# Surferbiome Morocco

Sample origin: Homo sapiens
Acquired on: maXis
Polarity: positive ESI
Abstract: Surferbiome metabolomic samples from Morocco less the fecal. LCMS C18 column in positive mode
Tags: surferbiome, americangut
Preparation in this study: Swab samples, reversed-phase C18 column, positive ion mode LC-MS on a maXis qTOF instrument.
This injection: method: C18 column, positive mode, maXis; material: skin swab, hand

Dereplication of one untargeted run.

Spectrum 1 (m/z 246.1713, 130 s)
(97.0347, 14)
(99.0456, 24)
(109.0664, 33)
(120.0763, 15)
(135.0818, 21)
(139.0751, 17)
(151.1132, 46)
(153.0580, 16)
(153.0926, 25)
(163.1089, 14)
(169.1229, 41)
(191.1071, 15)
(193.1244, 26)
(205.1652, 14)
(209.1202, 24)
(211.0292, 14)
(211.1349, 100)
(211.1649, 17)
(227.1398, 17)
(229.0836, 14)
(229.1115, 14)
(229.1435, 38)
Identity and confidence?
The ion is C12H24NO4+. (p = 0.91).
Assigned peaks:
- 229.1435: C12H21O4+ loss of NH3
- 211.1349: C12H19O3+ loss of H2O + NH3
- 193.1244: C12H17O2+ loss of 2 H2O + NH3
- 169.1229: C10H17O2+ loss of C2H7NO2
- 153.0926: C9H13O2+ loss of C3H11NO2
- 151.1132: C10H15O+ loss of C2H9NO3
- 135.0818: C9H11O+ loss of C3H13NO3
- 109.0664: C7H9O+ loss of C5H15NO3
- 99.0456: C5H7O2+ loss of C7H17NO2

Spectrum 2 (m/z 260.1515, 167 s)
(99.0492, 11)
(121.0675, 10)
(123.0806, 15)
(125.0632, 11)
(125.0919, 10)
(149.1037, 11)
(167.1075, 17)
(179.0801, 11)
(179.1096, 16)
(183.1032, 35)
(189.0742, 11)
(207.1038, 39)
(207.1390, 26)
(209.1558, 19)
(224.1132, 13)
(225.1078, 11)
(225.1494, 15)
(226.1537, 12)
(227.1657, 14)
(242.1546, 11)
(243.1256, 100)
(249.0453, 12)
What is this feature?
The ion is C12H22NO5+. (p = 0.93).
Assigned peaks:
- 243.1256: C12H19O5+ loss of NH3
- 207.1038: C12H15O3+ loss of 2 H2O + NH3
- 183.1032: C10H15O3+ loss of C2H7NO2
- 179.1096: C11H15O2+ loss of CH7NO3
- 167.1075: C10H15O2+ loss of C2H7NO3
- 123.0806: C8H11O+ loss of C4H11NO4
- 121.0675: C8H9O+ loss of C4H13NO4

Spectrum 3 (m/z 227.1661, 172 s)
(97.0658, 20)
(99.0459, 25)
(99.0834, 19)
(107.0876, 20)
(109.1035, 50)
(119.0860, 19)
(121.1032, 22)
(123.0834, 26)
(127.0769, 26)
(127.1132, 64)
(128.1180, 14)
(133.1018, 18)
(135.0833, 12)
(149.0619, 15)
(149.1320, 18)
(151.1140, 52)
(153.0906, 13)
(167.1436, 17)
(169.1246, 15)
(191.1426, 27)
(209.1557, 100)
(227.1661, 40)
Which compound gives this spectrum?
The ion is C13H23O3+. (p = 1.00).
Assigned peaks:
- 227.1661: precursor
- 209.1557: C13H21O2+ loss of H2O
- 169.1246: C10H17O2+ loss of C3H6O
- 167.1436: C11H19O+ loss of C2H4O2
- 153.0906: C9H13O2+ loss of C4H10O
- 151.1140: C10H15O+ loss of C3H8O2
- 149.1320: C11H17+ loss of C2H6O3
- 133.1018: C10H13+ loss of C3H10O3
- 127.1132: C8H15O+ loss of C5H8O2
- 127.0769: C7H11O2+ loss of C6H12O
- 121.1032: C9H13+ loss of C4H10O3
- 119.0860: C9H11+ loss of C4H12O3
- 109.1035: C8H13+ loss of C5H10O3
- 107.0876: C8H11+ loss of C5H12O3
- 99.0459: C5H7O2+ loss of C8H16O
- 97.0658: C6H9O+ loss of C7H14O2

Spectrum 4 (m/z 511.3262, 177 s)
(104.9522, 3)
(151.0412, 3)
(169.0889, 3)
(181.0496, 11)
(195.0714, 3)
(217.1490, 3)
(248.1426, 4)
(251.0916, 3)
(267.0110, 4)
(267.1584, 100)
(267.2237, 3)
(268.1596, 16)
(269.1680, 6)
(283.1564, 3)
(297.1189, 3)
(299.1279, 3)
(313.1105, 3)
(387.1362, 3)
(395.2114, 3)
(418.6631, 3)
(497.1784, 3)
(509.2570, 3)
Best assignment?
The ion is C26H48NaO8+. (p = 0.98).
Assigned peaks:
- 267.1584: C13H24NaO4+

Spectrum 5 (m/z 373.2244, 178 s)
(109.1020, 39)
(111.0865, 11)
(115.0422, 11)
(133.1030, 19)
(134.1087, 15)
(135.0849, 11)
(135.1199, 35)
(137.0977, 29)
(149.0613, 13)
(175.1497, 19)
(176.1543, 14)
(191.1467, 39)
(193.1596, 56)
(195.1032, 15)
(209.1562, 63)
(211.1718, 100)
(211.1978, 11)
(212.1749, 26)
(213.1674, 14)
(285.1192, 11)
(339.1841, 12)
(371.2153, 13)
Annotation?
Likely formula C19H32O7 ([M+H]+, ion C19H33O7+). (p = 0.93).
Assigned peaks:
- 339.1841: C18H27O6+ loss of CH6O
- 213.1674: C16H21+ loss of C3H12O7
- 211.1718: C13H23O2+ loss of C6H10O5
- 209.1562: C13H21O2+ loss of C6H12O5
- 195.1032: C11H15O3+ loss of C8H18O4
- 193.1596: C13H21O+ loss of C6H12O6
- 191.1467: C13H19O+ loss of C6H14O6
- 175.1497: C13H19+ loss of C6H14O7
- 149.0613: C9H9O2+
- 137.0977: C9H13O+
- 133.1030: C10H13+
- 109.1020: C8H13+

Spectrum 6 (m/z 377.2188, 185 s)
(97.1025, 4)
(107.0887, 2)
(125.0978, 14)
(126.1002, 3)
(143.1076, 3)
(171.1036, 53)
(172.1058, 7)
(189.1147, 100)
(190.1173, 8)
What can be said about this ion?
The ion is C18H33O8+. (p = 1.00).
Assigned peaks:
- 189.1147: C9H17O4+ loss of C9H16O4
- 171.1036: C9H15O3+
- 125.0978: C8H13O+
- 97.1025: C7H13+

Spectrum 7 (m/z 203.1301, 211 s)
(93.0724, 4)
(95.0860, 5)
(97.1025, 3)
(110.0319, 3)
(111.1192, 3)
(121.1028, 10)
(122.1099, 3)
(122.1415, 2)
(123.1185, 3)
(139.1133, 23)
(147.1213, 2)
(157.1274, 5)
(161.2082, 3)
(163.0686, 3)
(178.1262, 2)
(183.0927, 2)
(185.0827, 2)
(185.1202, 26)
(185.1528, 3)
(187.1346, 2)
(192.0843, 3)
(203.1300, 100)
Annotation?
Likely formula C10H18O4 ([M+H]+, ion C10H19O4+). (p = 0.92).
Assigned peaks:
- 203.1300: precursor
- 185.1202: C10H17O3+ loss of H2O
- 139.1133: C9H15O+ loss of CH2O2 + H2O
- 123.1185: C9H15+ loss of CH4O4
- 121.1028: C9H13+ loss of CH6O4
- 111.1192: C8H15+ loss of C2H4O4
- 97.1025: C7H13+ loss of C3H6O4
- 95.0860: C7H11+ loss of C3H8O4
- 93.0724: C7H9+ loss of C3H10O4
Structure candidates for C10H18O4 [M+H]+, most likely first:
- Sebacic acid, O=C(O)CCCCCCCCC(=O)O, p=0.47
- not listed, p=0.53

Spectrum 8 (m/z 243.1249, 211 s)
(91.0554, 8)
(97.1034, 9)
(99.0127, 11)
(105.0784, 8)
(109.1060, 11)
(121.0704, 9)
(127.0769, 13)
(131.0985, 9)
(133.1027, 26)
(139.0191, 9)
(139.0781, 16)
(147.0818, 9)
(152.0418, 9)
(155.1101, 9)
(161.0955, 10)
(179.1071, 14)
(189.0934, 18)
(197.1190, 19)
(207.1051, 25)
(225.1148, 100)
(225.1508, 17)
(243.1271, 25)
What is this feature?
The ion is C12H19O5+. (p = 0.95).
Assigned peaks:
- 243.1271: precursor
- 225.1148: C12H17O4+ loss of H2O
- 207.1051: C12H15O3+ loss of 2 H2O
- 197.1190: C11H17O3+ loss of CH2O2
- 189.0934: C12H13O2+ loss of 3 H2O
- 179.1071: C11H15O2+ loss of CH2O2 + H2O
- 147.0818: C10H11O+ loss of C2H8O4
- 139.0781: C8H11O2+ loss of C4H8O3
- 133.1027: C10H13+ loss of C2H6O5
- 127.0769: C7H11O2+ loss of C5H8O3
- 97.1034: C7H13+ loss of C5H6O5
- 91.0554: C7H7+ loss of C5H12O5

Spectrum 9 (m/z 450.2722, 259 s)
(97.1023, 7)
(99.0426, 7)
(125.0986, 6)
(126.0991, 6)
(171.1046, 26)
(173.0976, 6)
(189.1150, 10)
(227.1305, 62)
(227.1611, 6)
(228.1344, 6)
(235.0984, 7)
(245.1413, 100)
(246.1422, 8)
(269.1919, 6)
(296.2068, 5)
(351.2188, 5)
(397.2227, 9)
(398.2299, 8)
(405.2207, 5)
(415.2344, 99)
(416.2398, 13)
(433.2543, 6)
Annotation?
Ion formula probably C21H40NO9+.
Assigned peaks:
- 415.2344: C21H35O8+ loss of H2O + NH3
- 397.2227: C21H33O7+ loss of 2 H2O + NH3
- 351.2188: C20H31O5+ loss of CH9NO4
- 296.2068: C13H30NO6+ loss of C8H10O3
- 269.1919: C19H25O+ loss of C2H15NO8
- 245.1413: C12H21O5+
- 235.0984: C13H15O4+
- 227.1305: C12H19O4+
- 189.1150: C9H17O4+
- 173.0976: C12H13O+
- 171.1046: C9H15O3+
- 125.0986: C8H13O+
- 97.1023: C7H13+

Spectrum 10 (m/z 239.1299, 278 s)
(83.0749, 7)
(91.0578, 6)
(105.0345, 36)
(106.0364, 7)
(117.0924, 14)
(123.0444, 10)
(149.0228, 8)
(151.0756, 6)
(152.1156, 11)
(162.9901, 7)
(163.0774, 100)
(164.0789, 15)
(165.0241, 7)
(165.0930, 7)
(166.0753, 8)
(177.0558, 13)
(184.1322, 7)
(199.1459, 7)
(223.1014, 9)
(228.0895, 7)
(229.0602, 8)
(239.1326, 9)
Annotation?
Likely formula C13H18O4 ([M+H]+, ion C13H19O4+). (p = 0.94).
Assigned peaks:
- 239.1326: precursor
- 177.0558: C10H9O3+ loss of C3H10O
- 165.0930: C10H13O2+ loss of C3H6O2
- 163.0774: C10H11O2+ loss of C3H8O2
- 151.0756: C9H11O2+ loss of C4H8O2
- 123.0444: C7H7O2+ loss of C6H12O2
- 117.0924: C6H13O2+ loss of C7H6O2
- 105.0345: C7H5O+ loss of C6H14O3
Structure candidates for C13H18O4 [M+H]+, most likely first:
- 1-(2-hydroxypropoxy)propan-2-yl benzoate, CC(O)COCC(C)OC(=O)c1ccccc1, p=0.38
- 1-(1-hydroxypropan-2-yloxy)propan-2-yl benzoate, CC(CO)OCC(C)OC(=O)c1ccccc1, p=0.09
- not listed, p=0.53

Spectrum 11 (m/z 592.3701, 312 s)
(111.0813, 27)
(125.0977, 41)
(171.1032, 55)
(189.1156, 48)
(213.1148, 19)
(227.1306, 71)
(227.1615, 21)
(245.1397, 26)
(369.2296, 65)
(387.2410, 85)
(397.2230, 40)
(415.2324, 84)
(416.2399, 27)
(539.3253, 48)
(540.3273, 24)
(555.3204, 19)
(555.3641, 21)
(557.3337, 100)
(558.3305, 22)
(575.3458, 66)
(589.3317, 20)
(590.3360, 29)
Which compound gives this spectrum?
The ion is C29H54NO11+. (p = 0.96).
Assigned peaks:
- 575.3458: C29H51O11+ loss of NH3
- 558.3305: C28H48NO10+ loss of CH6O
- 557.3337: C29H49O10+ loss of H2O + NH3
- 539.3253: C29H47O9+ loss of 2 H2O + NH3
- 415.2324: C21H35O8+ loss of C8H19NO3
- 387.2410: C20H35O7+
- 369.2296: C20H33O6+
- 245.1397: C12H21O5+
- 227.1306: C12H19O4+
- 213.1148: C11H17O4+
- 189.1156: C9H17O4+
- 171.1032: C9H15O3+
- 125.0977: C8H13O+
- 111.0813: C7H11O+

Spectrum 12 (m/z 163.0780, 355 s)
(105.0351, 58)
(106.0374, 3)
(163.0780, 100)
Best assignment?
The ion is C10H11O2+. Possibly formed in the source. (p = 1.00).
Assigned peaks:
- 163.0780: precursor
- 105.0351: C7H5O+ loss of C3H6O

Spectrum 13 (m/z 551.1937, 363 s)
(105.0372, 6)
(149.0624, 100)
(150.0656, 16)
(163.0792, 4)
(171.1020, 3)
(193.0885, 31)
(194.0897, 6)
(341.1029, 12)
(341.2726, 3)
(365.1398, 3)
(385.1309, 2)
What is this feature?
Likely formula C30H30O10 ([M+H]+, ion C30H31O10+). (p = 0.96).
Assigned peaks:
- 341.1029: C19H17O6+
- 193.0885: C11H13O3+
- 149.0624: C9H9O2+
Structure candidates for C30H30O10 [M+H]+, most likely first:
- O=C(OCCOCCOC(=O)c1ccccc1C(=O)OCCOCCOC(=O)c1ccccc1)c1ccccc1 (in silico), p=0.22
- not listed, p=0.78

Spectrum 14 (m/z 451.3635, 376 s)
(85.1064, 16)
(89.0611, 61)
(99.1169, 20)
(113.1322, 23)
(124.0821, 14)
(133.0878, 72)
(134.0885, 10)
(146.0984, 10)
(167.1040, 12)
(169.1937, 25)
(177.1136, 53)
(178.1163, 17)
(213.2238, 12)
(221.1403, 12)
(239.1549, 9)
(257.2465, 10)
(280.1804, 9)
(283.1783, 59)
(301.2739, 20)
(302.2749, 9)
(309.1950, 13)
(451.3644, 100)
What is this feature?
Likely formula C24H50O7 ([M+H]+, ion C24H51O7+). (p = 0.94).
Assigned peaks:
- 451.3644: precursor
- 309.1950: C14H29O7+ loss of C10H22
- 301.2739: C18H37O3+ loss of C6H14O4
- 283.1783: C12H27O7+ loss of C12H24
- 213.2238: C14H29O+
- 113.1322: C8H17+
- 99.1169: C7H15+
Structure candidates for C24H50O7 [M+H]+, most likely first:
- Hexaethylene glycol monododecyl ether, CCCCCCCCCCCCOCCOCCOCCOCCOCCOCCO, p=0.46
- not listed, p=0.54

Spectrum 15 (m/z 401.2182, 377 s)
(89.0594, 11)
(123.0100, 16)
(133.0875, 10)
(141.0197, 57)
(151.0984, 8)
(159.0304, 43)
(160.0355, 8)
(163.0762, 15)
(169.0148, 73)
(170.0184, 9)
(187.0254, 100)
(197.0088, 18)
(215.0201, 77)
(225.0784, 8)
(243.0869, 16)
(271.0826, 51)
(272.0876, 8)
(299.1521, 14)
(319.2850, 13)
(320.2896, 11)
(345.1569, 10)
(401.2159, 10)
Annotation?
Likely formula C20H32O8 ([M+H]+, ion C20H33O8+). Likely class: Carboxylic acids and derivatives. (p = 0.94).
Assigned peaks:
- 401.2159: precursor
- 345.1569: C16H25O8+ loss of C4H8
- 299.1521: C15H23O6+ loss of C5H10O2
- 271.0826: C12H15O7+ loss of C8H18O
- 243.0869: C11H15O6+ loss of C9H18O2
- 225.0784: C11H13O5+ loss of C9H20O3
- 215.0201: C8H7O7+ loss of C12H26O
- 197.0088: C8H5O6+
- 187.0254: C7H7O6+
- 169.0148: C7H5O5+
- 163.0762: C10H11O2+
- 159.0304: C6H7O5+
- 151.0984: C6H15O4+
- 141.0197: C6H5O4+
- 133.0875: C6H13O3+
- 89.0594: C4H9O2+

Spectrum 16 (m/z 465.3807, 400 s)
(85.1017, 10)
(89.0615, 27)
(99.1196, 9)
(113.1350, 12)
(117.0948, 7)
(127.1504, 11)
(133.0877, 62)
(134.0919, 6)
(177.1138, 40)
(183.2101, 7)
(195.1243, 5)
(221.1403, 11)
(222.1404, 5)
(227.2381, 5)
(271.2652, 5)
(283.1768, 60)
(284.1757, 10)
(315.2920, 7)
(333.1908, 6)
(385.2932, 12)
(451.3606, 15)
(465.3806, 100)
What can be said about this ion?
Likely formula C25H52O7 ([M+H]+, ion C25H53O7+). (p = 0.96).
Assigned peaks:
- 465.3806: precursor
- 315.2920: C19H39O3+ loss of C6H14O4
- 283.1768: C12H27O7+ loss of C13H26
- 271.2652: C17H35O2+ loss of C8H18O5
- 227.2381: C15H31O+
- 195.1243: C8H19O5+
- 127.1504: C9H19+
- 113.1350: C8H17+
- 85.1017: C6H13+
Structure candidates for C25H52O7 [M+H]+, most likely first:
- CCCCCCCCCCCCCOCCOCCOCCOCCOCCOCCO, p=0.34
- CC(C)CCCCCCCCCCOCCOCCOCCOCCOCCOCCO, p=0.13
- not listed, p=0.53

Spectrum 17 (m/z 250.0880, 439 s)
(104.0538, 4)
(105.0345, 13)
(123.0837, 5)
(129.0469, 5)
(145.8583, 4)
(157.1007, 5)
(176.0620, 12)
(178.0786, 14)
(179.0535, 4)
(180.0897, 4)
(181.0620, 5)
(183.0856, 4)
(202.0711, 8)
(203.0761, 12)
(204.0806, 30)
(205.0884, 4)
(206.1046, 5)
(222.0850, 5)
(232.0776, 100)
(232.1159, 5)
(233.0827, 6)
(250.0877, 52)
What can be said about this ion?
The ion is C16H12NO2+. Possibly formed in the source. (p = 1.00).
Assigned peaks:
- 250.0877: precursor
- 232.0776: C16H10NO+ loss of H2O
- 204.0806: C15H10N+ loss of CH2O2
- 105.0345: C7H5O+ loss of C9H7NO
